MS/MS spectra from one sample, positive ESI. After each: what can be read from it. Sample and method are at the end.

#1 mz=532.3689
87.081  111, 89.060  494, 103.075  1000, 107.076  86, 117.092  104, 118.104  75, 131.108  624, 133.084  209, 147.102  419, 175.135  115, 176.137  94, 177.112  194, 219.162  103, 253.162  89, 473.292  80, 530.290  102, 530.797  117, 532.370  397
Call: Ion C24H54NO11+, likely [M+NH4]+ of C24H50O11; structure open. Confidence 0.93. Retention time: 258 s.
Fragment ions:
- 532.370 C24H54NO11+ precursor
- 473.292 C21H45O11+ (C3H9N lost)
- 253.162 C18H21O+
- 177.112 C8H17O4+
- 133.084 C6H13O3+
- 131.108 C7H15O2+
- 117.092 C6H13O2+
- 103.075 C5H11O2+
- 89.060 C4H9O2+
- 87.081 C5H11O+
Ranked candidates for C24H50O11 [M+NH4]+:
- CCCOCCOCCOCCOCCOCCOCCOCCOCCOCCOCCOC, p=0.30
- COCCOCCOCCOCCOCCOCCOCCOCCOCCOCCOC(C)C, p=0.27
- none of these, p=0.43

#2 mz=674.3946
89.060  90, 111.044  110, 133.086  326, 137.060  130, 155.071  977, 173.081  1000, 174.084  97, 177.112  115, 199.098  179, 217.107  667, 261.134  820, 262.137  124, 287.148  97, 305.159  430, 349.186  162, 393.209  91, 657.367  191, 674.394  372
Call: Ion C30H60NO15+, likely [M+NH4]+ of C30H56O15; structure open. Confidence 0.91. Retention time: 259 s.
Fragment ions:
- 674.394 C30H60NO15+ precursor
- 657.367 C30H57O15+ (NH3 lost)
- 393.209 C18H33O9+
- 349.186 C16H29O8+
- 305.159 C14H25O7+
- 287.148 C14H23O6+
- 261.134 C12H21O6+
- 217.107 C10H17O5+
- 199.098 C10H15O4+
- 177.112 C8H17O4+
- 173.081 C8H13O4+
- 155.071 C8H11O3+
- 137.060 C8H9O2+
- 133.086 C6H13O3+
- 111.044 C6H7O2+
- 89.060 C4H9O2+

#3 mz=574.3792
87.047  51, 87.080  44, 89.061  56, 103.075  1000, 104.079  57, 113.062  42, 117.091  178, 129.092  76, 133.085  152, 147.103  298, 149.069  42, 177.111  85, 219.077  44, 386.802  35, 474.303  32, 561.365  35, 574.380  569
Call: Ion C26H56NO12+, likely [M+NH4]+ of C26H52O12; structure open. Confidence 0.94. Retention time: 271 s.
Fragment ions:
- 574.380 C26H56NO12+ precursor
- 177.111 C8H17O4+
- 133.085 C6H13O3+
- 129.092 C7H13O2+
- 117.091 C6H13O2+
- 113.062 C6H9O2+
- 103.075 C5H11O2+
- 89.061 C4H9O2+
- 87.080 C5H11O+
Ranked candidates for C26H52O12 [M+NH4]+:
- C=CCOCCOCCOCCOCCOCCOCCOCCOCCOCCOCCOCCOC, p=0.50
- COCCOCCOCCOCCOCCOCCOCCOCCOCCOCCOC1CCCCO1, p=0.06
- COCCOCCOCCOCCOCCOCCOCCOCCOCCOCCC(=O)OC(C)(C)C, p=0.05
- none of these, p=0.39

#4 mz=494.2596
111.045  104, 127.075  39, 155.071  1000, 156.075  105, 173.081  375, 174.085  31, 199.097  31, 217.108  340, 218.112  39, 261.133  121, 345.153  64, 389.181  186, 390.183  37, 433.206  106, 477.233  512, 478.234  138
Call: Ion C22H40NO11+, likely [M+NH4]+ of C22H36O11; structure open. Confidence 0.99. Retention time: 285 s.
Fragment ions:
- 477.233 C22H37O11+ (NH3 lost)
- 433.206 C20H33O10+ (C2H7NO lost)
- 389.181 C18H29O9+ (C4H11NO2 lost)
- 345.153 C16H25O8+ (C6H15NO3 lost)
- 261.133 C12H21O6+
- 217.108 C10H17O5+
- 173.081 C8H13O4+
- 155.071 C8H11O3+
- 111.045 C6H7O2+

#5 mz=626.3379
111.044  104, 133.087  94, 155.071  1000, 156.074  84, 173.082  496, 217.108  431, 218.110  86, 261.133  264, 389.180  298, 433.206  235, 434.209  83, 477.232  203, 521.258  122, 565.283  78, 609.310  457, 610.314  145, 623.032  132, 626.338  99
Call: Ion C28H52NO14+, likely [M+NH4]+ of C28H48O14; structure open. Confidence 0.92. Retention time: 291 s.
Fragment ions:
- 626.338 C28H52NO14+ precursor
- 609.310 C28H49O14+ (NH3 lost)
- 565.283 C26H45O13+ (C2H7NO lost)
- 521.258 C24H41O12+ (C4H11NO2 lost)
- 477.232 C22H37O11+ (C6H15NO3 lost)
- 433.206 C20H33O10+ (C8H19NO4 lost)
- 389.180 C18H29O9+
- 261.133 C12H21O6+
- 217.108 C10H17O5+
- 173.082 C8H13O4+
- 155.071 C8H11O3+
- 133.087 C6H13O3+
- 111.044 C6H7O2+

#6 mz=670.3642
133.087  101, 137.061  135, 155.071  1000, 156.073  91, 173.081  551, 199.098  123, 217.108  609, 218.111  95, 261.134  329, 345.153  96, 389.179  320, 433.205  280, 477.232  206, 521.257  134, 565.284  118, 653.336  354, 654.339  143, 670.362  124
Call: Ion C30H56NO15+, likely [M+NH4]+ of C30H52O15; structure open. Confidence 0.92. Retention time: 294 s.
Fragment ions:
- 670.362 C30H56NO15+ precursor
- 653.336 C30H53O15+ (NH3 lost)
- 565.284 C26H45O13+ (C4H11NO2 lost)
- 521.257 C24H41O12+ (C6H15NO3 lost)
- 477.232 C22H37O11+ (C8H19NO4 lost)
- 433.205 C20H33O10+
- 389.179 C18H29O9+
- 345.153 C16H25O8+
- 261.134 C12H21O6+
- 217.108 C10H17O5+
- 199.098 C10H15O4+
- 173.081 C8H13O4+
- 155.071 C8H11O3+
- 137.061 C8H9O2+
- 133.087 C6H13O3+

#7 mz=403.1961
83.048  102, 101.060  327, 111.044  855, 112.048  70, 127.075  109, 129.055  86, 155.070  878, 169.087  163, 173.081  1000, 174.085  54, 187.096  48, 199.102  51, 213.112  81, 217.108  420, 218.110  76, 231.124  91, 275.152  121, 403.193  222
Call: The ion is C19H31O9+. Another ion of the same compound would help confirm this. Confidence 0.95. Retention time: 302 s.
Fragment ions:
- 403.193 C19H31O9+ precursor
- 275.152 C13H23O6+ (C6H8O3 lost)
- 231.124 C11H19O5+ (C8H12O4 lost)
- 217.108 C10H17O5+ (C9H14O4 lost)
- 213.112 C11H17O4+ (C8H14O5 lost)
- 187.096 C9H15O4+
- 173.081 C8H13O4+
- 169.087 C9H13O3+
- 155.070 C8H11O3+
- 129.055 C6H9O3+
- 127.075 C7H11O2+
- 111.044 C6H7O2+
- 101.060 C5H9O2+
- 83.048 C5H7O+

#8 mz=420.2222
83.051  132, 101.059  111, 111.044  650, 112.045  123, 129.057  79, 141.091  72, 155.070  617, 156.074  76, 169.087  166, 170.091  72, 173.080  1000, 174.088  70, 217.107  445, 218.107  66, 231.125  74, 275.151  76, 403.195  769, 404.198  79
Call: Ion C19H34NO9+, likely [M+NH4]+ of C19H30O9; structure open. Confidence 0.93. Retention time: 302 s.
Fragment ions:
- 403.195 C19H31O9+ (NH3 lost)
- 275.151 C13H23O6+ (C6H11NO3 lost)
- 231.125 C11H19O5+ (C8H15NO4 lost)
- 217.107 C10H17O5+
- 173.080 C8H13O4+
- 169.087 C9H13O3+
- 155.070 C8H11O3+
- 141.091 C8H13O2+
- 129.057 C6H9O3+
- 111.044 C6H7O2+
- 101.059 C5H9O2+
- 83.051 C5H7O+

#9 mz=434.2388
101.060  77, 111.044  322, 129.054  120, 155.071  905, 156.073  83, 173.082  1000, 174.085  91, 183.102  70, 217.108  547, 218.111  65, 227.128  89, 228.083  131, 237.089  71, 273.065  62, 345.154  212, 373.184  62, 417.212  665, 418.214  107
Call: Ion C20H36NO9+, likely [M+NH4]+ of C20H32O9; structure open. Confidence 0.98. Retention time: 312 s.
Fragment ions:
- 417.212 C20H33O9+ (NH3 lost)
- 373.184 C18H29O8+ (C2H7NO lost)
- 345.154 C16H25O8+ (C4H11NO lost)
- 237.089 C16H13O2+ (C4H23NO7 lost)
- 228.083 C17H10N+
- 227.128 C12H19O4+
- 217.108 C10H17O5+
- 183.102 C10H15O3+
- 173.082 C8H13O4+
- 155.071 C8H11O3+
- 129.054 C6H9O3+
- 111.044 C6H7O2+
- 101.060 C5H9O2+
Ranked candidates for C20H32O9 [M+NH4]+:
- O=C1CCCCC(=O)OCCOCCOC(=O)CCCCC(=O)OCCCCO1 (in silico), p=0.15
- none of these, p=0.85

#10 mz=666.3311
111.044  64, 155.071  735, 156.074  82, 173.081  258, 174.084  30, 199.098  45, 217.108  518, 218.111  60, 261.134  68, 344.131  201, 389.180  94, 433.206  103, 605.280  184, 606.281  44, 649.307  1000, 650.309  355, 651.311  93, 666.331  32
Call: The ion is C30H52NO15+. Likely class: Carboxylic acids and derivatives. Confidence 0.96. Retention time: 326 s.
Fragment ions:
- 666.331 C30H52NO15+ precursor
- 649.307 C30H49O15+ (NH3 lost)
- 605.280 C28H45O14+ (C2H7NO lost)
- 433.206 C20H33O10+
- 389.180 C18H29O9+
- 261.134 C12H21O6+
- 217.108 C10H17O5+
- 199.098 C10H15O4+
- 173.081 C8H13O4+
- 155.071 C8H11O3+
- 111.044 C6H7O2+

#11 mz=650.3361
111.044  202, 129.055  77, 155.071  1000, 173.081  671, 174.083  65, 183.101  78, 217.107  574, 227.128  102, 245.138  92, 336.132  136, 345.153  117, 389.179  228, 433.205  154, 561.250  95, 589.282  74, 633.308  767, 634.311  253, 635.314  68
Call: Ion C30H52NO14+, likely [M+NH4]+ of C30H48O14; structure open. Confidence 0.93. Retention time: 352 s.
Fragment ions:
- 633.308 C30H49O14+ (NH3 lost)
- 589.282 C28H45O13+ (C2H7NO lost)
- 561.250 C26H41O13+ (C4H11NO lost)
- 433.205 C20H33O10+
- 389.179 C18H29O9+
- 336.132 C13H22NO9+
- 245.138 C12H21O5+
- 227.128 C12H19O4+
- 217.107 C10H17O5+
- 183.101 C10H15O3+
- 173.081 C8H13O4+
- 155.071 C8H11O3+
- 129.055 C6H9O3+
- 111.044 C6H7O2+

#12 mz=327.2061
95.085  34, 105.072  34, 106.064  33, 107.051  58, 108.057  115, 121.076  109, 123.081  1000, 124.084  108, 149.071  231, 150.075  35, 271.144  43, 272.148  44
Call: Ion C20H27N2O2+, likely [M+H]+ of C20H26N2O2; structure open. Likely class: Benzene and substituted derivatives. Confidence 0.91. Retention time: 365 s.
Fragment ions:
- 271.144 C16H19N2O2+ (C4H8 lost)
- 149.071 C8H9N2O+ (C12H18O lost)
- 123.081 C8H11O+
- 121.076 C7H9N2+
- 107.051 C7H7O+

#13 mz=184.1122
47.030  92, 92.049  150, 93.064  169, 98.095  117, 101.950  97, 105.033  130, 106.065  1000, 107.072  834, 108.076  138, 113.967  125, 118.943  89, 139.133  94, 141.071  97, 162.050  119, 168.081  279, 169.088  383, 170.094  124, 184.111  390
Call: Ion C13H14N+, likely [M+H]+ of C13H13N; structure open. Confidence 0.97. Retention time: 390 s.
Fragment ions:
- 184.111 C13H14N+ precursor
- 168.081 C12H10N+ (CH4 lost)
- 141.071 C11H9+ (C2H5N lost)
- 106.065 C7H8N+ (C6H6 lost)
- 92.049 C6H6N+ (C7H8 lost)
Ranked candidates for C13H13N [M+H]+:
- 4-methyl-N-phenylaniline, Cc1ccc(Nc2ccccc2)cc1, p=0.29
- N-Methyldiphenylamine, CN(c1ccccc1)c1ccccc1, p=0.16
- 3-Methyl-N-phenylaniline, Cc1cccc(Nc2ccccc2)c1, p=0.06
- none of these, p=0.49

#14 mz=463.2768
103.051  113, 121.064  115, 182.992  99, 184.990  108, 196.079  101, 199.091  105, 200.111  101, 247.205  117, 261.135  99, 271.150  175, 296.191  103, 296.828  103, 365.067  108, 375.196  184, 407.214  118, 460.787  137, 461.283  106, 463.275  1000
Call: No confident match or formula. Retention time: 421 s.

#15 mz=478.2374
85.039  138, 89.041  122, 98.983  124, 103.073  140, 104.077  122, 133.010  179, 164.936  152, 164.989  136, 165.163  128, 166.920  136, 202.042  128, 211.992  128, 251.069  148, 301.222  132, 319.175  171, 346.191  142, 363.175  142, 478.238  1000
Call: No confident match or formula. Retention time: 504 s.

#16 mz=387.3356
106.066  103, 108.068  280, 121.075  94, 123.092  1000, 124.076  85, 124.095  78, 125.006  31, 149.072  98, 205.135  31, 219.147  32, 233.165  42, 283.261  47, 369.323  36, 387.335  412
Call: Ion C25H43N2O+, likely [M+H]+ of C25H42N2O; structure open. Likely class: Benzene and substituted derivatives. Confidence 0.93. Retention time: 515 s.
Fragment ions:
- 387.335 C25H43N2O+ precursor
- 233.165 C14H21N2O+ (C11H22 lost)
- 149.072 C8H9N2O+
- 124.076 C7H10NO+
- 123.092 C7H11N2+
- 121.075 C7H9N2+
- 106.066 C7H8N+

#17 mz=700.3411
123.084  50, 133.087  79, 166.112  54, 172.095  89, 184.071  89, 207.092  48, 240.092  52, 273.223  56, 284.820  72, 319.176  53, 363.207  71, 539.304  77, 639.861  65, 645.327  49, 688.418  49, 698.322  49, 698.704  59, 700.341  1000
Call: Formula C38H43F2N7O4 ([M+H]+), rings plus double bonds: 20. No structure assigned. Retention time: 538 s.
Fragment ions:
- 700.341 C38H44F2N7O4+ precursor
- 645.327 C37H43F2N4O4+ (CHN3 lost)

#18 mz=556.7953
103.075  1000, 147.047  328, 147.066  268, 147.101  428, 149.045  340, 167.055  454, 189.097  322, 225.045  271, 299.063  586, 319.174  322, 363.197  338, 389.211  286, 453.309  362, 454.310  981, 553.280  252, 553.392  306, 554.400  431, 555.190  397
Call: No annotation. Retention time: 541 s.

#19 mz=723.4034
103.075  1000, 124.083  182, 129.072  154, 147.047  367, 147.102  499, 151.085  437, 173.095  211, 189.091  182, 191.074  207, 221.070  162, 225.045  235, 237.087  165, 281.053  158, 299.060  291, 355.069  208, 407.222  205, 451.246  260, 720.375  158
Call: No confident match or formula. Retention time: 564 s.

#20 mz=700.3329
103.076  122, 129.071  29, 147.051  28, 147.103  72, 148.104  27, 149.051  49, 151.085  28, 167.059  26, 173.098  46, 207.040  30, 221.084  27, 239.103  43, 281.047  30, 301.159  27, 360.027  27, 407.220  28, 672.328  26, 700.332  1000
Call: Formula only (level 4): C36H42FN9O5, [M+H]+. Retention time: 603 s.
Fragment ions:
- 700.332 C36H43FN9O5+ precursor
- 149.051 C8H6FN2+
- 103.076 C5H11O2+

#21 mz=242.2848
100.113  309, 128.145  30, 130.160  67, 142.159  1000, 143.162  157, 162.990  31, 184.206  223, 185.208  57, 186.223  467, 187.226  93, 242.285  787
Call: Tetrabutylammonium, CCCC[N+](CCCC)(CCCC)CCCC or a close isomer (C16H36N, [M]+). Confidence 0.96. Retention time: 660 s.
Fragment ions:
- 242.285 C16H36N+ precursor
- 186.223 C12H28N+ (C4H8 lost)
- 184.206 C12H26N+ (C4H10 lost)
- 142.159 C9H20N+ (C7H16 lost)
- 130.160 C8H20N+ (C8H16 lost)
- 100.113 C6H14N+ (C10H22 lost)
Ranked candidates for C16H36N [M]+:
- Tetrabutylammonium, CCCC[N+](CCCC)(CCCC)CCCC, p=0.48
- none of these, p=0.52

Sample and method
Instrument: maXis
Study design: Background analysis of catchall buccal swabs, run without human sample material, to characterise chemical background from the swab itself. Swab extracts and zero-volume injections were analysed by positive-mode LC-MS/MS.
Sample: run type: blank; method: C18 reversed phase, positive mode, LC-MS/MS, maXis Impact
Project: Swab background analysis of catchall buccal swabs
